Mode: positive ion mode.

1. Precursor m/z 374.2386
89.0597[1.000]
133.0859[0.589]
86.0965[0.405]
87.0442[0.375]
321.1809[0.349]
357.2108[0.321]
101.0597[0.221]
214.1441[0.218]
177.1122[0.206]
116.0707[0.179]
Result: Ion formula C15H36NO9+; adduct and structure open. Observed at 1.8 min.

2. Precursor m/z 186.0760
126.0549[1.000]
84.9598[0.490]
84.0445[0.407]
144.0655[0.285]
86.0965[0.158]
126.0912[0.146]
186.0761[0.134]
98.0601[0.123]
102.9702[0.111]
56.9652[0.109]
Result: Ion formula C8H12NO4+; adduct and structure open. Observed at 1.7 min.
Chance of each structure for C8H13NO5 [M+H-H2O]+: CC(=O)NC1C2OCC(O2)C(O)C1O: 0.17 | something else: 0.83

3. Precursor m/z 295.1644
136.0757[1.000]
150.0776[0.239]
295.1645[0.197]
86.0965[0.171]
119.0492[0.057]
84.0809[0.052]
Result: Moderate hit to H-Tyr-Leu-OH, Oc1ccc(CC(N)C(=O)NC(CC(C)C)C(=O)O)cc1; C15H22N2O4 as [M+H]+. The formula is firmer than the structure. The isomer H-Tyr-Ile-OH (CCC(C)C(NC(=O)C(N)Cc1ccc(O)cc1)C(=O)O) fits about as well. Observed at 1.6 min.

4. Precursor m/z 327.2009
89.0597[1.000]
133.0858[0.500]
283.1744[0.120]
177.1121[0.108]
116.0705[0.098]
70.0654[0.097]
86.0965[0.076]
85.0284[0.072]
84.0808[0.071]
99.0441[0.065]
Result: heptaethylene glycol, OCCOCCOCCOCCOCCOCCOCCO; C14H30O8, [M+H]+. No standard was run. Observed at 1.8 min.
Chance of each structure for C14H30O8 [M+H]+: heptaethylene glycol, OCCOCCOCCOCCOCCOCCOCCO: 0.94 | something else: 0.06

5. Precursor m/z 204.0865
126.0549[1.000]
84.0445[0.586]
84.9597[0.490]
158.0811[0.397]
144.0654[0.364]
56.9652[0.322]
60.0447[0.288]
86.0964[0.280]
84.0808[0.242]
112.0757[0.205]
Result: Ion formula C8H14NO5+; adduct and structure open. Observed at 1.6 min.

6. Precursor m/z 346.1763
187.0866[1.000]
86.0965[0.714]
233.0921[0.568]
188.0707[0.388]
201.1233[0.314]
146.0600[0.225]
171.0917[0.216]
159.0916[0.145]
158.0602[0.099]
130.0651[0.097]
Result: C18H24N3O4+; most likely C18H23N3O4 as [M+H]+. No structure assigned. Observed at 1.5 min.

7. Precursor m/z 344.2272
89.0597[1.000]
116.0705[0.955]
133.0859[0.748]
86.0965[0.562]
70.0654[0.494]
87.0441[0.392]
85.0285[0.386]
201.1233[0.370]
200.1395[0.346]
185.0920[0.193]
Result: Ion formula C14H34NO8+; adduct and structure open. Observed at 1.7 min.

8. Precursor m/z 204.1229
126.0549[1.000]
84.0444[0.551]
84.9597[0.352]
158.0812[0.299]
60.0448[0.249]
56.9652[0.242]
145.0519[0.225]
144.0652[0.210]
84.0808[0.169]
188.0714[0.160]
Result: Ion formula C9H18NO4+; adduct and structure open. Observed at 1.6 min.

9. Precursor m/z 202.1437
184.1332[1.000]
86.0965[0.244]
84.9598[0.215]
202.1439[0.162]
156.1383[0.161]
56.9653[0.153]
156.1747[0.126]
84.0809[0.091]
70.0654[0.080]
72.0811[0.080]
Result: Best ion formula, uncertain: C10H20NO3+. Observed at 1.6 min.

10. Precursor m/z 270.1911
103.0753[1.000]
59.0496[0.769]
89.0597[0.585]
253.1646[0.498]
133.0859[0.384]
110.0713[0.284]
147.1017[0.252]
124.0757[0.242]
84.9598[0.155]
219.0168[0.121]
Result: Ion formula C11H28NO6+; adduct and structure open. Observed at 1.8 min.

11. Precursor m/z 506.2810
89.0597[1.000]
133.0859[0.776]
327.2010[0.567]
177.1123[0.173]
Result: C20H44NO13+; most likely C20H40O13 as [M+NH4]+. No structure assigned. Observed at 1.7 min.
Chance of each structure for C20H40O13 [M+NH4]+: OCCOCCOCCOCCOCCOCCOCCOC1OC(CO)C(O)C(O)C1O (in silico): 0.20 | something else: 0.80

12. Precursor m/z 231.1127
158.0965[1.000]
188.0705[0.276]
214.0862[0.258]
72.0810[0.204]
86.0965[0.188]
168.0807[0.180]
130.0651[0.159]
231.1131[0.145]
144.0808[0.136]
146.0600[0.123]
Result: Tentative: Tetrahydroharman-3-carboxylic acid (C13H14N2O2, [M+H]+), CC1NC(C(=O)O)Cc2c1[nH]c1ccccc21, or a close isomer. Observed at 1.7 min.

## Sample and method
Organism or sample type: Homo sapiens
Acquired on: Q Exactive
Study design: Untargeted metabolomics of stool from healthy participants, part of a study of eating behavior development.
This injection: extract: ethanol-water (9:1); method: C18 RP-UHPLC, Q Exactive, positive mode; material: stool; clinical group: healthy
Title: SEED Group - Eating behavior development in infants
